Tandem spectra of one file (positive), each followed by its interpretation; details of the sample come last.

{"id": 1, "precursorMz": 309.2055, "charge": "1+", "mz": [57.0696, 83.0852, 85.0280, 87.0436, 95.0853, 115.0386, 119.0853, 121.1008, 133.1009, 137.0594, 147.1164, 161.0956, 165.0542, 175.1114, 179.1063, 193.1219, 197.0806, 203.1062, 207.1014, 209.1167, 221.1167, 249.1843, 253.1428, 277.1786], "intensity": [0.03, 0.04, 0.23, 0.04, 0.02, 0.51, 0.03, 0.04, 0.10, 0.06, 0.04, 0.06, 0.18, 0.21, 0.09, 0.30, 0.04, 0.11, 0.03, 0.05, 1.00, 0.08, 0.26, 0.04], "label": ["", "C6H11+", "C4H5O2+", "", "", "C5H7O3+", "", "", "C10H13+", "C8H9O2+", "C11H15+", "C11H13O+", "C9H9O3+", "C12H15O+", "C11H15O2+", "C12H17O2+", "", "", "", "C12H17O3+", "C13H17O3+", "C16H25O2+", "C14H21O4+", ""]}
ID: C18H29O4+; most likely C18H28O4 as [M+H]+. No structure assigned. RT = 20.9 min

{"id": 2, "precursorMz": 279.1951, "charge": "1+", "mz": [57.0702, 99.0801, 121.1010, 135.0439, 149.0959, 163.1114, 167.0702, 191.1064, 219.1742, 223.1325, 247.1689, 279.1950], "intensity": [0.04, 0.03, 0.03, 0.11, 0.02, 0.02, 0.03, 1.00, 0.03, 0.28, 0.51, 0.15], "label": ["", "", "", "C8H7O2+", "", "", "", "C12H15O2+", "", "C13H19O3+", "C16H23O2+", "C17H27O3+ (precursor)"]}
ID: The ion is C17H27O3+. RT = 20.9 min

{"id": 3, "precursorMz": 271.2419, "charge": "1+", "mz": [69.0696, 81.0696, 83.0852, 93.0695, 95.0852, 97.1009, 105.0695, 107.0853, 109.1009, 119.0852, 121.0647, 121.1009, 123.1165, 131.0852, 133.1010, 135.1166, 137.1323, 145.1008, 147.1166, 149.1323, 159.1167, 161.1322, 163.1479, 173.1322, 175.1479, 177.1635, 187.1478, 189.1635, 191.1790, 201.1635, 203.1794, 215.1790, 228.1862, 229.1946, 243.2100, 271.2415], "intensity": [0.01, 0.05, 0.02, 0.02, 0.09, 0.01, 0.03, 0.05, 0.08, 0.05, 0.01, 0.07, 0.13, 0.01, 0.06, 0.10, 0.03, 0.03, 0.09, 0.12, 0.06, 0.09, 0.06, 0.07, 0.10, 0.03, 0.08, 0.05, 0.02, 0.11, 0.01, 0.13, 0.01, 0.05, 0.01, 1.00], "label": ["C5H9+", "C6H9+", "C6H11+", "C7H9+", "C7H11+", "C7H13+", "C8H9+", "C8H11+", "C8H13+", "C9H11+", "", "C9H13+", "C9H15+", "C10H11+", "C10H13+", "C10H15+", "C10H17+", "C11H13+", "C11H15+", "C11H17+", "C12H15+", "C12H17+", "C12H19+", "C13H17+", "C13H19+", "C13H21+", "C14H19+", "C14H21+", "C14H23+", "C15H21+", "C15H23+", "C16H23+", "", "C17H25+", "C18H27+", "C20H31+ (precursor)"]}
ID: The ion is C20H31+. RT = 21.0 min

{"id": 4, "precursorMz": 271.2419, "charge": "1+", "mz": [69.0695, 81.0696, 83.0851, 93.0695, 95.0852, 97.1009, 105.0696, 107.0853, 109.1009, 119.0853, 121.1010, 123.1166, 131.0854, 133.1010, 135.1167, 137.1323, 145.1010, 147.1167, 149.1323, 159.1166, 161.1323, 163.1479, 173.1324, 175.1479, 177.1635, 187.1479, 189.1635, 201.1635, 202.1681, 203.1794, 215.1791, 216.1827, 228.1870, 229.1947, 243.2100, 271.2415], "intensity": [0.01, 0.04, 0.02, 0.02, 0.06, 0.01, 0.02, 0.05, 0.06, 0.04, 0.06, 0.10, 0.01, 0.04, 0.10, 0.03, 0.03, 0.08, 0.11, 0.06, 0.08, 0.06, 0.07, 0.09, 0.03, 0.07, 0.05, 0.10, 0.01, 0.01, 0.13, 0.01, 0.01, 0.05, 0.01, 1.00], "label": ["C5H9+", "C6H9+", "C6H11+", "C7H9+", "C7H11+", "C7H13+", "C8H9+", "C8H11+", "C8H13+", "C9H11+", "C9H13+", "C9H15+", "C10H11+", "C10H13+", "C10H15+", "C10H17+", "C11H13+", "C11H15+", "C11H17+", "C12H15+", "C12H17+", "C12H19+", "C13H17+", "C13H19+", "C13H21+", "C14H19+", "C14H21+", "C15H21+", "", "C15H23+", "C16H23+", "", "", "C17H25+", "C18H27+", "C20H31+ (precursor)"]}
ID: The ion is C20H31+. RT = 21.1 min

{"id": 5, "precursorMz": 271.2418, "charge": "1+", "mz": [69.0696, 81.0696, 83.0853, 93.0696, 95.0852, 97.1008, 105.0696, 107.0852, 109.1009, 119.0853, 121.0642, 121.1010, 123.1166, 131.0853, 133.1010, 135.1166, 137.1324, 145.1009, 147.1167, 149.1323, 159.1166, 161.1323, 163.1479, 173.1323, 175.1479, 177.1635, 187.1478, 189.1635, 191.1798, 201.1636, 203.1792, 215.1792, 228.1864, 229.1947, 243.2108, 271.2416], "intensity": [0.02, 0.05, 0.02, 0.02, 0.07, 0.01, 0.02, 0.05, 0.07, 0.05, 0.01, 0.08, 0.12, 0.01, 0.04, 0.12, 0.03, 0.03, 0.11, 0.14, 0.07, 0.09, 0.06, 0.07, 0.11, 0.03, 0.07, 0.05, 0.01, 0.11, 0.01, 0.12, 0.02, 0.05, 0.01, 1.00], "label": ["C5H9+", "C6H9+", "C6H11+", "C7H9+", "C7H11+", "C7H13+", "C8H9+", "C8H11+", "C8H13+", "C9H11+", "", "C9H13+", "C9H15+", "C10H11+", "C10H13+", "C10H15+", "C10H17+", "C11H13+", "C11H15+", "C11H17+", "C12H15+", "C12H17+", "C12H19+", "C13H17+", "C13H19+", "C13H21+", "C14H19+", "C14H21+", "C14H23+", "C15H21+", "C15H23+", "C16H23+", "C17H24+•", "C17H25+", "C18H27+", "C20H31+ (precursor)"]}
ID: The ion is C20H31+. RT = 21.1 min

{"id": 6, "precursorMz": 287.2369, "charge": "1+", "mz": [81.0696, 83.0489, 93.0696, 95.0853, 105.0696, 107.0853, 109.1010, 119.0854, 121.1010, 123.1167, 133.1011, 135.1168, 139.1118, 145.1012, 147.1167, 149.1325, 153.1274, 159.1167, 161.1324, 163.1480, 173.1323, 175.1479, 177.0674, 185.1324, 187.1480, 189.1637, 191.1427, 199.1479, 201.1636, 213.1635, 227.1792, 229.1949, 241.1949, 259.2418, 269.2262, 287.2366], "intensity": [0.05, 0.02, 0.02, 0.06, 0.02, 0.04, 0.04, 0.04, 0.05, 0.04, 0.05, 0.07, 0.02, 0.03, 0.06, 0.08, 0.03, 0.04, 0.03, 0.02, 0.05, 0.03, 0.03, 0.02, 0.04, 0.11, 0.02, 0.04, 0.03, 0.04, 0.04, 0.24, 0.05, 0.02, 0.15, 1.00], "label": ["C6H9+", "C5H7O+", "C7H9+", "C7H11+", "C8H9+", "C8H11+", "C8H13+", "C9H11+", "C9H13+", "C9H15+", "C10H13+", "C10H15+", "C9H15O+", "C11H13+", "C11H15+", "C11H17+", "C10H17O+", "C12H15+", "C12H17+", "C12H19+", "C13H17+", "C13H19+", "", "C14H17+", "C14H19+", "C14H21+", "C13H19O+", "C15H19+", "C15H21+", "C16H21+", "C17H23+", "C17H25+", "C18H25+", "C19H31+", "C20H29+", "C20H31O+ (precursor)"]}
ID: The ion is C20H31O+. RT = 21.2 min

{"id": 7, "precursorMz": 271.2420, "charge": "1+", "mz": [69.0697, 81.0696, 83.0852, 93.0696, 95.0853, 97.1009, 105.0696, 107.0853, 109.1010, 119.0854, 121.1010, 123.1167, 131.0855, 133.1011, 135.1168, 137.1323, 145.1012, 147.1168, 149.1324, 151.1481, 159.1167, 161.1324, 163.1481, 173.1324, 175.1480, 176.1513, 177.1637, 187.1479, 189.1637, 191.1790, 201.1636, 215.1792, 228.1870, 229.1949, 243.2108, 271.2417], "intensity": [0.01, 0.03, 0.01, 0.03, 0.06, 0.02, 0.02, 0.06, 0.06, 0.04, 0.08, 0.10, 0.01, 0.04, 0.14, 0.03, 0.02, 0.07, 0.13, 0.01, 0.06, 0.08, 0.07, 0.05, 0.13, 0.01, 0.03, 0.05, 0.04, 0.01, 0.09, 0.10, 0.01, 0.04, 0.01, 1.00], "label": ["C5H9+", "C6H9+", "C6H11+", "C7H9+", "C7H11+", "C7H13+", "C8H9+", "C8H11+", "C8H13+", "C9H11+", "C9H13+", "C9H15+", "C10H11+", "C10H13+", "C10H15+", "C10H17+", "C11H13+", "C11H15+", "C11H17+", "C11H19+", "C12H15+", "C12H17+", "C12H19+", "C13H17+", "C13H19+", "", "C13H21+", "C14H19+", "C14H21+", "C14H23+", "C15H21+", "C16H23+", "", "C17H25+", "C18H27+", "C20H31+ (precursor)"]}
ID: The ion is C20H31+. RT = 21.3 min

{"id": 8, "precursorMz": 271.2417, "charge": "1+", "mz": [69.0696, 81.0696, 83.0852, 93.0697, 95.0853, 97.1009, 105.0697, 107.0853, 109.1010, 119.0853, 121.1010, 123.1167, 131.0855, 133.1010, 135.1167, 137.1325, 145.1011, 147.1168, 149.1324, 159.1167, 161.1324, 163.1481, 173.1324, 175.1481, 176.1514, 177.1637, 187.1480, 189.1637, 201.1637, 202.1674, 203.1793, 215.1792, 216.1828, 228.1870, 229.1948, 271.2416], "intensity": [0.01, 0.02, 0.01, 0.01, 0.07, 0.01, 0.02, 0.03, 0.07, 0.03, 0.04, 0.04, 0.01, 0.03, 0.04, 0.01, 0.02, 0.05, 0.04, 0.04, 0.11, 0.05, 0.06, 0.11, 0.01, 0.02, 0.08, 0.05, 0.10, 0.01, 0.01, 0.10, 0.01, 0.01, 0.03, 1.00], "label": ["C5H9+", "C6H9+", "C6H11+", "C7H9+", "C7H11+", "C7H13+", "C8H9+", "C8H11+", "C8H13+", "C9H11+", "C9H13+", "C9H15+", "C10H11+", "C10H13+", "C10H15+", "C10H17+", "C11H13+", "C11H15+", "C11H17+", "C12H15+", "C12H17+", "C12H19+", "C13H17+", "C13H19+", "", "C13H21+", "C14H19+", "C14H21+", "C15H21+", "", "C15H23+", "C16H23+", "", "C17H24+•", "C17H25+", "C20H31+ (precursor)"]}
ID: The ion is C20H31+. RT = 21.6 min

{"id": 9, "precursorMz": 271.2417, "charge": "1+", "mz": [69.0696, 81.0696, 83.0853, 93.0696, 95.0853, 97.1009, 105.0696, 107.0853, 109.1010, 119.0854, 121.1010, 123.1167, 133.1011, 135.1167, 137.1324, 145.1011, 147.1168, 149.1324, 159.1168, 161.1324, 163.1481, 173.1324, 175.1480, 176.1513, 177.1636, 187.1480, 189.1637, 201.1636, 202.1673, 203.1793, 215.1792, 216.1829, 228.1870, 229.1947, 243.2107, 271.2416], "intensity": [0.01, 0.03, 0.01, 0.02, 0.10, 0.01, 0.02, 0.04, 0.10, 0.05, 0.06, 0.07, 0.04, 0.06, 0.03, 0.03, 0.07, 0.06, 0.05, 0.12, 0.08, 0.07, 0.14, 0.01, 0.03, 0.09, 0.06, 0.11, 0.01, 0.01, 0.12, 0.01, 0.01, 0.04, 0.01, 1.00], "label": ["C5H9+", "C6H9+", "C6H11+", "C7H9+", "C7H11+", "C7H13+", "C8H9+", "C8H11+", "C8H13+", "C9H11+", "C9H13+", "C9H15+", "C10H13+", "C10H15+", "C10H17+", "C11H13+", "C11H15+", "C11H17+", "C12H15+", "C12H17+", "C12H19+", "C13H17+", "C13H19+", "", "C13H21+", "C14H19+", "C14H21+", "C15H21+", "", "C15H23+", "C16H23+", "", "", "C17H25+", "C18H27+", "C20H31+ (precursor)"]}
ID: The ion is C20H31+. RT = 21.6 min

{"id": 10, "precursorMz": 289.2523, "charge": "1+", "mz": [69.0695, 81.0695, 83.0852, 85.0645, 93.0695, 95.0851, 97.1007, 105.0695, 107.0851, 109.1008, 113.0957, 119.0853, 121.1008, 123.1165, 133.1009, 135.1165, 137.1322, 145.1008, 147.1166, 149.1322, 151.1116, 159.1165, 161.1322, 163.1478, 165.1270, 173.1320, 175.1478, 177.1635, 187.1478, 189.1634, 201.1633, 215.1790, 229.1946, 231.2101, 271.2414, 289.2519], "intensity": [0.06, 0.16, 0.07, 0.06, 0.10, 0.32, 0.09, 0.09, 0.21, 0.22, 0.17, 0.12, 0.27, 0.28, 0.14, 0.33, 0.12, 0.10, 0.28, 0.33, 0.06, 0.14, 0.23, 0.32, 0.06, 0.19, 0.27, 0.27, 0.15, 0.19, 0.25, 0.23, 0.07, 0.13, 0.60, 1.00], "label": ["C5H9+", "C6H9+", "C6H11+", "C5H9O+", "C7H9+", "C7H11+", "C7H13+", "C8H9+", "C8H11+", "C8H13+", "C7H13O+", "C9H11+", "C9H13+", "C9H15+", "C10H13+", "C10H15+", "C10H17+", "C11H13+", "C11H15+", "C11H17+", "C10H15O+", "C12H15+", "C12H17+", "C12H19+", "C11H17O+", "C13H17+", "C13H19+", "C13H21+", "C14H19+", "C14H21+", "C15H21+", "C16H23+", "C17H25+", "C17H27+", "C20H31+", "C20H33O+ (precursor)"]}
ID: C20H33O+; most likely C20H32O as [M+H]+. No structure assigned. RT = 21.6 min

{"id": 11, "precursorMz": 289.2523, "charge": "1+", "mz": [81.0696, 83.0852, 85.0645, 93.0695, 95.0851, 97.1007, 105.0695, 107.0852, 109.1008, 113.0958, 119.0852, 121.1009, 123.1166, 133.1010, 135.1165, 137.1321, 145.1011, 147.1167, 149.1323, 159.1165, 161.1323, 163.1479, 167.1428, 173.1320, 175.1479, 177.1635, 179.1427, 187.1481, 189.1635, 201.1635, 215.1790, 229.1950, 231.2102, 233.1892, 271.2415, 289.2520], "intensity": [0.17, 0.08, 0.09, 0.11, 0.30, 0.09, 0.08, 0.27, 0.25, 0.23, 0.12, 0.31, 0.27, 0.17, 0.35, 0.12, 0.09, 0.29, 0.36, 0.15, 0.24, 0.38, 0.11, 0.20, 0.27, 0.29, 0.09, 0.16, 0.19, 0.26, 0.25, 0.09, 0.18, 0.08, 0.55, 1.00], "label": ["C6H9+", "C6H11+", "C5H9O+", "C7H9+", "C7H11+", "C7H13+", "C8H9+", "C8H11+", "C8H13+", "C7H13O+", "C9H11+", "C9H13+", "C9H15+", "C10H13+", "C10H15+", "C10H17+", "C11H13+", "C11H15+", "C11H17+", "C12H15+", "C12H17+", "C12H19+", "C11H19O+", "C13H17+", "C13H19+", "C13H21+", "C12H19O+", "C14H19+", "C14H21+", "C15H21+", "C16H23+", "C17H25+", "C17H27+", "C16H25O+", "C20H31+", "C20H33O+ (precursor)"]}
ID: The ion is C20H33O+. RT = 21.6 min

{"id": 12, "precursorMz": 287.2368, "charge": "1+", "mz": [81.0695, 93.0695, 95.0852, 105.0693, 107.0853, 109.1007, 111.0800, 119.0850, 121.1008, 123.1165, 133.1009, 135.1167, 137.1324, 139.1114, 145.1010, 147.1166, 149.1323, 159.1168, 161.1321, 173.1323, 175.1478, 177.0671, 177.1629, 185.1323, 187.1478, 189.1635, 191.1426, 199.1477, 201.1635, 213.1634, 227.1793, 229.1946, 241.1944, 243.2099, 269.2260, 287.2364], "intensity": [0.05, 0.02, 0.04, 0.02, 0.03, 0.04, 0.06, 0.03, 0.04, 0.03, 0.04, 0.05, 0.02, 0.02, 0.03, 0.07, 0.05, 0.04, 0.03, 0.04, 0.03, 0.04, 0.02, 0.03, 0.05, 0.06, 0.03, 0.04, 0.03, 0.04, 0.04, 0.18, 0.09, 0.02, 0.19, 1.00], "label": ["C6H9+", "C7H9+", "C7H11+", "C8H9+", "C8H11+", "C8H13+", "C7H11O+", "C9H11+", "C9H13+", "C9H15+", "C10H13+", "C10H15+", "C10H17+", "C9H15O+", "C11H13+", "C11H15+", "C11H17+", "C12H15+", "C12H17+", "C13H17+", "C13H19+", "", "C13H21+", "C14H17+", "C14H19+", "C14H21+", "C13H19O+", "C15H19+", "C15H21+", "C16H21+", "C17H23+", "C17H25+", "C18H25+", "C18H27+", "C20H29+", "C20H31O+ (precursor)"]}
ID: The ion is C20H31O+. RT = 21.8 min

{"id": 13, "precursorMz": 338.3413, "charge": "1+", "mz": [57.0697, 67.0540, 69.0696, 71.0853, 81.0696, 83.0853, 85.1009, 86.0598, 93.0697, 95.0853, 97.0646, 97.1009, 100.0755, 107.0854, 109.1010, 111.0803, 111.1166, 114.0912, 121.1010, 123.1168, 125.0960, 125.1324, 128.1069, 135.1168, 137.1324, 139.1116, 142.1225, 149.1324, 153.1273, 156.1381, 163.1481, 177.1636, 191.1794, 303.3042, 321.3142, 338.3415], "intensity": [0.24, 0.13, 0.54, 0.32, 0.43, 0.86, 0.25, 0.16, 0.17, 0.60, 0.26, 1.00, 0.41, 0.28, 0.45, 0.31, 0.51, 0.51, 0.41, 0.21, 0.25, 0.15, 0.33, 0.55, 0.12, 0.23, 0.19, 0.42, 0.14, 0.14, 0.25, 0.17, 0.12, 0.33, 0.24, 0.49], "label": ["C4H9+", "C5H7+", "C5H9+", "C5H11+", "C6H9+", "C6H11+", "C6H13+", "C4H8NO+", "C7H9+", "C7H11+", "C6H9O+", "C7H13+", "C5H10NO+", "C8H11+", "C8H13+", "C7H11O+", "C8H15+", "C6H12NO+", "C9H13+", "C9H15+", "C8H13O+", "C9H17+", "C7H14NO+", "C10H15+", "C10H17+", "C9H15O+", "C8H16NO+", "C11H17+", "C10H17O+", "C9H18NO+", "C12H19+", "C13H21+", "", "C22H39+", "C22H41O+", "C22H44NO+ (precursor)"]}
ID: Lipid FA 22:1 amide (C22H43NO, [M+H]+), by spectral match. RT = 22.1 min

{"id": 14, "precursorMz": 271.2420, "charge": "1+", "mz": [69.0696, 81.0696, 83.0853, 93.0696, 95.0852, 97.1009, 105.0695, 107.0852, 109.1009, 111.1164, 119.0853, 121.1009, 123.1166, 131.0853, 133.1010, 135.1167, 137.1323, 145.1010, 147.1167, 149.1323, 159.1166, 161.1323, 163.1479, 173.1323, 175.1479, 177.1634, 187.1479, 189.1635, 201.1635, 203.1798, 215.1791, 228.1872, 229.1947, 243.2101, 271.2415], "intensity": [0.02, 0.03, 0.02, 0.02, 0.08, 0.01, 0.03, 0.05, 0.08, 0.01, 0.04, 0.07, 0.10, 0.01, 0.06, 0.14, 0.05, 0.04, 0.17, 0.12, 0.06, 0.09, 0.07, 0.11, 0.09, 0.03, 0.09, 0.08, 0.12, 0.01, 0.14, 0.02, 0.05, 0.01, 1.00], "label": ["C5H9+", "C6H9+", "C6H11+", "C7H9+", "C7H11+", "C7H13+", "C8H9+", "C8H11+", "C8H13+", "C8H15+", "C9H11+", "C9H13+", "C9H15+", "C10H11+", "C10H13+", "C10H15+", "C10H17+", "C11H13+", "C11H15+", "C11H17+", "C12H15+", "C12H17+", "C12H19+", "C13H17+", "C13H19+", "C13H21+", "C14H19+", "C14H21+", "C15H21+", "C15H23+", "C16H23+", "C17H24+•", "C17H25+", "C18H27+", "C20H31+ (precursor)"]}
ID: The ion is C20H31+. RT = 22.5 min

{"id": 15, "precursorMz": 271.2417, "charge": "1+", "mz": [69.0696, 81.0696, 83.0852, 93.0697, 95.0851, 97.1007, 105.0695, 107.0852, 109.1008, 119.0853, 121.0640, 121.1009, 123.1165, 131.0854, 133.1011, 135.1165, 137.1322, 145.1010, 147.1165, 149.1321, 159.1166, 161.1323, 163.1482, 173.1321, 175.1477, 177.1631, 187.1479, 189.1634, 201.1633, 203.1795, 215.1789, 228.1863, 229.1943, 243.2117, 271.2415], "intensity": [0.02, 0.03, 0.02, 0.02, 0.07, 0.01, 0.02, 0.05, 0.07, 0.04, 0.01, 0.06, 0.11, 0.01, 0.05, 0.11, 0.03, 0.04, 0.11, 0.12, 0.07, 0.08, 0.07, 0.09, 0.08, 0.02, 0.09, 0.07, 0.11, 0.01, 0.14, 0.02, 0.05, 0.01, 1.00], "label": ["C5H9+", "C6H9+", "C6H11+", "C7H9+", "C7H11+", "C7H13+", "C8H9+", "C8H11+", "C8H13+", "C9H11+", "", "C9H13+", "C9H15+", "C10H11+", "C10H13+", "C10H15+", "C10H17+", "C11H13+", "C11H15+", "C11H17+", "C12H15+", "C12H17+", "C12H19+", "C13H17+", "C13H19+", "C13H21+", "C14H19+", "C14H21+", "C15H21+", "C15H23+", "C16H23+", "C17H24+•", "C17H25+", "", "C20H31+ (precursor)"]}
ID: The ion is C20H31+. RT = 22.5 min

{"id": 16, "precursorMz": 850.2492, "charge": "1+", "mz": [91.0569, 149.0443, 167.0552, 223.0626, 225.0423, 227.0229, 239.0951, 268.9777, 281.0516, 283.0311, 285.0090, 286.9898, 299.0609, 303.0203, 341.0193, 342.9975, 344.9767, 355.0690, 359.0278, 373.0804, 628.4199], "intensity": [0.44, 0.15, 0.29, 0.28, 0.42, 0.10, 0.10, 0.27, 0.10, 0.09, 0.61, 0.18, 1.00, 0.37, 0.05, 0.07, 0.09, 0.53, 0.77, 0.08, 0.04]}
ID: No confident match or formula. RT = 23.5 min

{"id": 17, "precursorMz": 309.2057, "charge": "1+", "mz": [57.0701, 83.0850, 85.0280, 87.0437, 115.0386, 119.0851, 121.1007, 133.1009, 137.0593, 147.1163, 161.0957, 165.0543, 165.0913, 175.1115, 179.1062, 193.1219, 197.0809, 203.1062, 207.1017, 207.1371, 209.1170, 221.1167, 221.1889, 245.1528, 249.1844, 253.1429, 277.1793, 309.2057], "intensity": [0.03, 0.04, 0.25, 0.04, 0.51, 0.02, 0.03, 0.10, 0.06, 0.03, 0.07, 0.16, 0.02, 0.19, 0.10, 0.33, 0.04, 0.11, 0.03, 0.02, 0.05, 1.00, 0.02, 0.03, 0.09, 0.24, 0.05, 0.02], "label": ["", "", "C4H5O2+", "", "C5H7O3+", "", "", "C10H13+", "C8H9O2+", "", "C11H13O+", "C9H9O3+", "", "C12H15O+", "C11H15O2+", "C12H17O2+", "", "", "", "", "C12H17O3+", "C13H17O3+", "", "", "C16H25O2+", "C14H21O4+", "C17H25O3+", "C18H29O4+ (precursor)"]}
ID: The ion is C18H29O4+. RT = 25.1 min

{"id": 18, "precursorMz": 309.2057, "charge": "1+", "mz": [57.0695, 83.0852, 85.0280, 87.0437, 115.0387, 119.0853, 121.1010, 133.1008, 137.0595, 147.1167, 161.0959, 165.0544, 175.1114, 179.1062, 193.1219, 197.0806, 203.1062, 207.1010, 209.1171, 221.1168, 245.1528, 249.1844, 253.1429, 277.1794, 309.2057], "intensity": [0.03, 0.04, 0.24, 0.04, 0.46, 0.02, 0.04, 0.07, 0.06, 0.04, 0.07, 0.16, 0.19, 0.10, 0.28, 0.04, 0.11, 0.03, 0.04, 1.00, 0.03, 0.08, 0.24, 0.04, 0.02], "label": ["", "", "C4H5O2+", "C4H7O2+", "C5H7O3+", "", "", "C10H13+", "C8H9O2+", "C11H15+", "C11H13O+", "C9H9O3+", "C12H15O+", "C11H15O2+", "C12H17O2+", "", "", "", "C12H17O3+", "C13H17O3+", "", "C16H25O2+", "C14H21O4+", "", "C18H29O4+ (precursor)"]}
ID: The ion is C18H29O4+. RT = 25.1 min

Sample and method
Organism or sample type: Ostreopsis
Acquired on: LTQ Orbitrap Elite
Preparation in this study: Culture supernatant extracted by solid phase extraction on PPL at pH 2 or pH 8, eluted with methanol; LC-MS/MS on LTQ Orbitrap Elite, HCD 25 fragmentation in some runs.
Extract: PPL solid phase extraction at pH 2
Material: culture supernatant
Title: Non-targted LC-MS/MS of Ostreopsis exometabolome from culture PPL extracts and PLTX standard
Accession: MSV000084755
